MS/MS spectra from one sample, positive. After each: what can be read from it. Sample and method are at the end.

Scan(spectrum=1, z="1+", precursor=399.1648, msms=[(167.0602, 15, "C11H7N2+"), (185.0705, 22, "C11H9N2O+"), (195.0553, 10, "C12H7N2O+"), (213.0656, 18, "C12H9N2O2+"), (248.1175, 14, "C16H14N3+"), (266.1284, 100, "C16H16N3O+"), (267.1310, 17)])
Annotation: C20H23N4O5+; most likely C20H22N4O5 as [M+H]+. No structure assigned. Retention time: 4.9 min.
Candidates for C20H22N4O5 [M+H]+, with the chance of each: CC(C)C(NC(=O)c1cc2c(cn1)[nH]c1ccccc12)C(=O)NC(CO)C(=O)O (in silico) (0.20); none of these (0.80)

Scan(spectrum=2, z="1+", precursor=441.1760, msms=[(167.0609, 13, "C11H7N2+"), (185.0702, 18, "C11H9N2O+"), (195.0541, 6, "C12H7N2O+"), (213.0658, 12, "C12H9N2O2+"), (248.1184, 9, "C16H14N3+"), (266.1284, 100, "C16H16N3O+"), (267.1309, 19), (294.1216, 5)])
Annotation: C22H25N4O6+; most likely C22H24N4O6 as [M+H]+. No structure assigned. Class: Carboxylic acids and derivatives. Retention time: 5.0 min.
Candidates for C22H24N4O6 [M+H]+, with the chance of each: CC(C)C(NC(=O)c1cc2c(cn1)[nH]c1ccccc12)C(=O)NC(CCC(=O)O)C(=O)O (in silico) (0.22); none of these (0.78)

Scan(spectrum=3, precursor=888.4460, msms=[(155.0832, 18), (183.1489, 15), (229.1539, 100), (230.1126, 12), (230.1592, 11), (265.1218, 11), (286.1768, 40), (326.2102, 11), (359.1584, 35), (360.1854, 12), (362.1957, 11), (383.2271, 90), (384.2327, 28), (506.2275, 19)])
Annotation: Unassigned. Retention time: 5.0 min.

Scan(spectrum=4, z="1+", precursor=376.1278, msms=[(140.0513, 6, "C10H6N+"), (167.0600, 80, "C11H7N2+"), (168.0643, 11), (185.0703, 100, "C11H9N2O+"), (186.0744, 12), (195.0557, 32, "C12H7N2O+"), (213.0657, 33, "C12H9N2O2+"), (223.0742, 8, "C15H11O2+"), (224.0813, 13, "C13H10N3O+"), (312.1145, 10, "C20H14N3O+ loss of CH2O2 + H2O"), (330.1224, 77, "C20H16N3O2+ loss of CH2O2"), (331.1273, 13), (332.1340, 8), (376.1274, 8, "C21H18N3O4+ precursor")])
Annotation: C21H18N3O4+; most likely C21H17N3O4 as [M+H]+. No structure assigned. Retention time: 5.2 min.
Candidates for C21H17N3O4 [M+H]+, with the chance of each: O=C(NC(Cc1ccc(O)cc1)C(=O)O)c1cc2c(cn1)[nH]c1ccccc12 (0.17); O=C(NC(Cc1ccc(O)cc1)C(=O)O)c1nccc2c1[nH]c1ccccc12 (in silico) (0.16); none of these (0.67)

Scan(spectrum=5, z="1+", precursor=307.0710, msms=[(178.0696, 5), (180.0439, 7), (183.0570, 9, "C11H7N2O+"), (205.0755, 100, "C14H9N2+"), (206.0796, 16), (220.0670, 6), (233.0706, 48, "C15H9N2O+ loss of C2H2O3"), (234.0733, 8), (261.0633, 46, "C16H9N2O2+ loss of CH2O2"), (262.0644, 13), (279.0775, 67, "C16H11N2O3+ loss of CO"), (280.0796, 16), (289.0609, 5, "C17H9N2O3+ loss of H2O"), (291.1948, 7)])
Annotation: C17H11N2O4+; most likely C17H10N2O4 as [M+H]+. No structure assigned. Class: Harmala alkaloids. Retention time: 5.2 min.
Candidates for C17H10N2O4 [M+H]+, with the chance of each: O=C(O)c1cc2c([nH]c3ccccc32)c(C(=O)c2ccco2)n1 (in silico) (0.14); O=Cc1ccc(-c2nc(C(=O)O)cc3c2[nH]c2ccccc23)o1 (in silico) (0.03); none of these (0.83)

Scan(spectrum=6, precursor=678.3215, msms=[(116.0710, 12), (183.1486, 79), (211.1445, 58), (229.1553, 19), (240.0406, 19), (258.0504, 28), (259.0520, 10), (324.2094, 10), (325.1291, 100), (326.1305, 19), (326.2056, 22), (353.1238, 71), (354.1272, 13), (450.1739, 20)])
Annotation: Unassigned. Retention time: 5.2 min.

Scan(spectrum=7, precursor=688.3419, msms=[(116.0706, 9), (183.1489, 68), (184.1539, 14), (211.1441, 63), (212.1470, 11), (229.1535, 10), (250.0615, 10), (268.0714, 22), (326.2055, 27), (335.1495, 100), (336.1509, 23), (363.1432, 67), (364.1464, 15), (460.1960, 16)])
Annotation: No confident match or formula. Retention time: 5.6 min.

Scan(spectrum=8, z="1+", precursor=356.1022, msms=[(183.0554, 6, "C11H7N2O+"), (211.0486, 8, "C12H7N2O2+"), (255.0895, 6), (281.0929, 4), (282.1024, 38, "C19H12N3+ loss of C2H2O3"), (283.1072, 9), (292.0842, 4), (310.0966, 100, "C20H12N3O+ loss of CH2O2"), (311.0990, 24), (328.1067, 13, "C20H14N3O2+ loss of CO"), (356.1010, 6, "C21H14N3O3+ precursor")])
Annotation: C21H14N3O3+; most likely C21H13N3O3 as [M+H]+. No structure assigned. Retention time: 5.9 min.
Candidates for C21H13N3O3 [M+H]+, with the chance of each: Pityriacitrin B, O=C(O)c1cc2c([nH]c3ccccc32)c(C(=O)c2c[nH]c3ccccc23)n1 (0.43); O=C(O)c1cc2c([nH]c3ccccc32)c(=O)c(-c2c[nH]c3ccccc23)n1 (0.10); none of these (0.47)

Scan(spectrum=9, z="1+", precursor=326.1493, msms=[(140.0489, 6, "C10H6N+"), (167.0604, 100, "C11H7N2+"), (168.0629, 13), (185.0710, 100, "C11H9N2O+"), (186.0735, 11), (195.0551, 18, "C12H7N2O+"), (212.0809, 7, "C12H10N3O+"), (213.0657, 32, "C12H9N2O2+"), (214.0693, 5), (262.1322, 8, "C17H16N3+ loss of CH2O2 + H2O"), (280.1439, 47, "C17H18N3O+ loss of CH2O2"), (281.1475, 12)])
Annotation: C18H20N3O3+; most likely C18H19N3O3 as [M+H]+. No structure assigned. Retention time: 6.0 min.
Candidates for C18H19N3O3 [M+H]+, with the chance of each: CCC(C)C(NC(=O)c1cc2c(cn1)[nH]c1ccccc12)C(=O)O (0.12); CCC(C)C(NC(=O)c1nccc2c1[nH]c1ccccc12)C(=O)O (in silico) (0.09); CC(C)CC(NC(=O)c1cc2c(cn1)[nH]c1ccccc12)C(=O)O (0.05); none of these (0.74)

Scan(spectrum=10, z="1+", precursor=663.3541, msms=[(259.1347, 1, "C16H19O3+"), (268.1453, 2), (340.1628, 2), (498.2938, 2), (498.7940, 2), (501.3004, 9, "C24H46NaO9+"), (502.3031, 3), (517.2668, 2, "C23H42NaO11+"), (579.3170, 1), (579.8227, 2), (622.0219, 2), (660.3427, 1), (660.8527, 1), (663.3540, 100)])
Annotation: C30H56NaO14+; most likely C30H56O14 as [M+Na]+. No structure assigned. This ion alone may not settle the call. Retention time: 6.1 min.

Scan(spectrum=11, z="1+", precursor=471.2708, msms=[(98.9844, 8, "H4O4P+"), (109.1017, 4, "C8H13+"), (155.0105, 13, "C3H8O5P+"), (173.0204, 6, "C3H10O6P+"), (299.2577, 100, "C18H35O3+"), (300.2604, 20)])
Annotation: [M+H]+ of LPG 15:0, C21H43O9P. Retention time: 6.2 min.

Scan(spectrum=12, z="1+", precursor=280.1906, msms=[(109.1009, 6, "C8H13+"), (150.0903, 11, "C9H12NO+"), (152.1068, 13, "C9H14NO+"), (164.1066, 7, "C10H14NO+"), (194.0825, 6, "C10H12NO3+ loss of C6H14"), (195.0891, 17), (224.1277, 100, "C12H18NO3+ loss of C4H8"), (225.1311, 15), (280.1902, 50, "C16H26NO3+ precursor")])
Annotation: C16H26NO3+; most likely C16H25NO3 as [M+H]+. No structure assigned. Retention time: 6.5 min.

Scan(spectrum=13, z="1+", precursor=317.2679, msms=[(81.0703, 18, "C6H9+"), (85.1037, 29), (93.0682, 17, "C7H9+"), (95.0852, 100, "C7H11+"), (95.1075, 16), (96.0884, 21), (105.0714, 15, "C8H9+"), (109.1015, 98, "C8H13+"), (121.0985, 17), (123.1157, 59, "C9H15+"), (137.1354, 32), (159.1159, 18, "C12H15+"), (243.2288, 26), (299.2592, 22, "C18H35O3+ loss of H2O")])
Annotation: The ion is C18H37O4+. Retention time: 7.6 min.

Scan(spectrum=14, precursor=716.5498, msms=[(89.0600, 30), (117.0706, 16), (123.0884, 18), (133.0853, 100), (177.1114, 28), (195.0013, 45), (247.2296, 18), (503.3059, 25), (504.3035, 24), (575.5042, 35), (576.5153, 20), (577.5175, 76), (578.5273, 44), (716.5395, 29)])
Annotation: No annotation. Retention time: 7.9 min.

Scan(spectrum=15, z="1+", precursor=287.2366, msms=[(95.0864, 23, "C7H11+"), (107.0850, 30, "C8H11+"), (109.0655, 28, "C7H9O+"), (109.1028, 31, "C8H13+"), (133.0989, 28), (145.0998, 36, "C11H13+"), (157.0994, 26, "C12H13+"), (159.1194, 36), (161.0963, 82, "C11H13O+"), (189.1618, 22, "C14H21+ loss of C6H10O"), (205.1534, 24), (231.1742, 24, "C16H23O+ loss of C4H8"), (285.2192, 81), (287.2365, 100, "C20H31O+ precursor")])
Annotation: The ion is C20H31O+. Retention time: 8.0 min.

Scan(spectrum=16, z="1+", precursor=475.2957, msms=[(251.0465, 100), (252.0507, 18), (307.1091, 92, "C16H20O4P+"), (308.1133, 18), (363.1708, 71, "C20H28O4P+"), (364.1736, 18), (419.2311, 8, "C24H36O4P+ loss of C4H8")])
Annotation: C28H44O4P+; most likely C28H43O4P as [M+H]+. No structure assigned. Class: Organic phosphoric acids and derivatives. Retention time: 8.1 min.
Candidates for C28H43O4P [M+H]+, with the chance of each: bis(2,4-ditert-butylphenyl) hydrogen phosphate, CC(C)(C)c1ccc(OP(=O)(O)Oc2ccc(C(C)(C)C)cc2C(C)(C)C)c(C(C)(C)C)c1 (0.30); bis(2,6-ditert-butylphenyl) hydrogen phosphate, CC(C)(C)c1cccc(C(C)(C)C)c1OP(=O)(O)Oc1c(C(C)(C)C)cccc1C(C)(C)C (0.07); CC(C)(C)CC(C)(C)c1ccc(OP(=O)(O)Oc2ccc(C(C)(C)CC(C)(C)C)cc2)cc1 (0.04); bis(3,5-ditert-butylphenyl) hydrogen phosphate, CC(C)(C)c1cc(OP(=O)(O)Oc2cc(C(C)(C)C)cc(C(C)(C)C)c2)cc(C(C)(C)C)c1 (0.03); none of these (0.56)

Scan(spectrum=17, z="1+", precursor=273.2212, msms=[(93.0708, 33, "C7H9+"), (97.0647, 42, "C6H9O+"), (107.0844, 37, "C8H11+"), (111.0796, 53, "C7H11O+"), (119.0862, 51, "C9H11+"), (133.1008, 39, "C10H13+"), (135.0794, 29, "C9H11O+"), (145.1001, 45, "C11H13+"), (149.0940, 25), (162.1060, 26), (163.1100, 61, "C11H15O+"), (189.1300, 25), (201.1633, 51, "C15H21+ loss of C4H8O"), (273.2199, 100, "C19H29O+ precursor")])
Annotation: The ion is C19H29O+. Retention time: 8.3 min.
Candidates for C19H28O [M+H]+, with the chance of each: CC1=CCC2C3CCC4CC(=O)CC4(C)C3CCC12C (0.10); none of these (0.90)

Scan(spectrum=18, z="1+", precursor=287.2364, msms=[(107.0855, 35, "C8H11+"), (109.1006, 19, "C8H13+"), (121.1005, 21, "C9H13+"), (123.1173, 19, "C9H15+"), (135.0800, 36, "C9H11O+"), (161.1326, 31, "C12H17+"), (165.1273, 28, "C11H17O+"), (173.1318, 22, "C13H17+"), (175.1147, 19), (185.1310, 34, "C14H17+"), (217.1584, 27, "C15H21O+ loss of C5H10"), (269.2234, 26, "C20H29+ loss of H2O"), (285.2223, 29), (287.2348, 100, "C20H31O+ precursor")])
Annotation: The ion is C20H31O+. Retention time: 8.4 min.
Candidates for C20H30O [M+H]+, with the chance of each: CC(=O)C1=C2CC(C)=CC3C(C(C)C)CCC3(C)C2CC1 (0.08); C=C1C(=O)CC2=C(C(C)C)CCC2(C)CC2C(C)CCC12 (0.03); none of these (0.89)

Scan(spectrum=19, z="1+", precursor=504.3285, msms=[(163.1128, 9, "C11H15O+"), (190.1245, 12, "C12H16NO+"), (208.1331, 7), (216.1016, 9), (234.1109, 7), (236.1269, 26), (254.1363, 13), (305.1735, 13), (332.1841, 11, "C17H27NNaO4+"), (388.2437, 9, "C21H35NNaO4+"), (392.2030, 14, "C19H31NNaO6+"), (444.3058, 47, "C25H43NNaO4+ loss of C2H4O2"), (445.3101, 13), (504.3280, 100, "C27H47NNaO6+ precursor")])
Annotation: C27H47NNaO6+; most likely C27H47NO6 as [M+Na]+. No structure assigned. Retention time: 8.5 min.

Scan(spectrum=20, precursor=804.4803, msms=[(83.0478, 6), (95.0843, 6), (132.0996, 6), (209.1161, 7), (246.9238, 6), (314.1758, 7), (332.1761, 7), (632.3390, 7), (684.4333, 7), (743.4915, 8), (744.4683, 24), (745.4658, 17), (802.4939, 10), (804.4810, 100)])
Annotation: Unassigned. Retention time: 8.7 min.

Scan(spectrum=21, z="1+", precursor=384.3475, msms=[(86.0981, 83, "C5H12N+"), (95.0865, 60, "C7H11+"), (107.0869, 14, "C8H11+"), (109.1013, 15, "C8H13+"), (111.0803, 19, "C7H11O+"), (121.1012, 14, "C9H13+"), (125.0960, 15, "C8H13O+"), (132.1022, 100, "C6H14NO2+"), (149.1315, 17, "C11H17+"), (184.1704, 15, "C11H22NO+"), (321.3160, 26, "C22H41O+ loss of CH5NO2"), (338.3402, 45, "C22H44NO+ loss of CH2O2"), (339.3462, 16), (382.4398, 22)])
Annotation: C23H46NO3+; most likely C23H45NO3 as [M+H]+. No structure assigned. Retention time: 8.7 min.
Candidates for C23H45NO3 [M+H]+, with the chance of each: 2-(heptadecanoylamino)-4-methylpentanoic acid, CCCCCCCCCCCCCCCCC(=O)NC(CC(C)C)C(=O)O (in silico) (0.06); N-Stearoyl valine, CCCCCCCCCCCCCCCCCC(=O)NC(C(=O)O)C(C)C (0.05); 23-amino-23-oxotricosanoic acid, NC(=O)CCCCCCCCCCCCCCCCCCCCCC(=O)O (0.03); none of these (0.86)

Scan(spectrum=22, z="1+", precursor=678.5033, msms=[(83.0865, 7, "C6H11+"), (109.0997, 14, "C8H13+"), (123.1167, 12, "C9H15+"), (268.2601, 7), (285.2419, 9, "C17H33O3+"), (321.2383, 15), (381.3008, 12, "C23H41O4+"), (458.3300, 8, "C21H49NO7P+"), (509.4516, 42), (535.4653, 8), (536.4661, 7, "C33H62NO4+"), (537.4844, 100, "C34H65O4+"), (538.4892, 27), (539.4958, 12)])
Annotation: PE 31:0, C36H72NO8P, [M+H]+; phosphatidylethanolamine by its class-specific fragments. Retention time: 8.8 min.

Scan(spectrum=23, z="1+", precursor=678.5036, msms=[(97.1018, 14, "C7H13+"), (99.0794, 7, "C6H11O+"), (108.0825, 13, "C7H10N+"), (111.1206, 8), (137.1060, 9), (175.1323, 7, "C9H19O3+"), (239.2357, 12, "C16H31O+"), (351.2466, 12), (509.4556, 18, "C32H61O4+"), (535.4691, 10), (537.4857, 100, "C34H65O4+"), (538.4879, 21), (539.4883, 10), (675.4718, 10)])
Annotation: PE 31:0, C36H72NO8P, [M+H]+; phosphatidylethanolamine by its class-specific fragments. Retention time: 8.9 min.

Scan(spectrum=24, z="1+", precursor=718.5341, msms=[(95.0842, 9, "C7H11+"), (109.1010, 10, "C8H13+"), (113.1341, 13, "C8H17+"), (123.1173, 16, "C9H15+"), (162.9089, 10), (265.2514, 12, "C18H33O+"), (325.2696, 9), (367.2166, 10), (576.5042, 15), (577.5147, 100), (578.5204, 69), (579.5215, 11), (579.5789, 10), (715.4596, 11)])
Annotation: The ion is C39H77NO8P+. Class: Glycerophospholipids. Retention time: 9.0 min.

Scan(spectrum=25, z="1+", precursor=718.5364, msms=[(95.0869, 14, "C7H11+"), (97.1031, 21, "C7H13+"), (237.1120, 14, "C13H17O4+"), (265.2505, 11, "C18H33O+"), (316.1650, 12), (325.2752, 14, "C20H37O3+"), (334.1662, 15), (575.5009, 11), (576.5062, 19, "C33H71NO4P+"), (577.5165, 100, "C37H69O4+"), (578.5188, 38), (579.5284, 20), (580.5359, 14), (658.4211, 20)])
Annotation: Fragments are those of a phosphatidylethanolamine. Mass fits PE 34:1, C39H76NO8P, as [M+H]+. Retention time: 9.1 min.

Scan(spectrum=26, z="1+", precursor=718.5351, msms=[(175.1320, 17, "C9H19O3+"), (239.2385, 16, "C16H31O+"), (265.2521, 21, "C18H33O+"), (266.2555, 12), (389.2479, 24), (391.2383, 12), (447.2822, 27), (506.3294, 14, "C25H49NO7P+"), (575.4982, 13), (576.5054, 14), (577.5172, 100, "C37H69O4+"), (578.5187, 49), (579.5253, 20), (658.4239, 14)])
Annotation: Level 3: PE 34:1 | C39H76NO8P | [M+H]+. Retention time: 9.1 min.

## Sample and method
Source given for the study: environmental samples
Mass spectrometer: maXis
Preparation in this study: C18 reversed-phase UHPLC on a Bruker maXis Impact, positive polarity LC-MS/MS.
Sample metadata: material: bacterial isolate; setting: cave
Project: Cave Bacteria Metabolic Profiling
MassIVE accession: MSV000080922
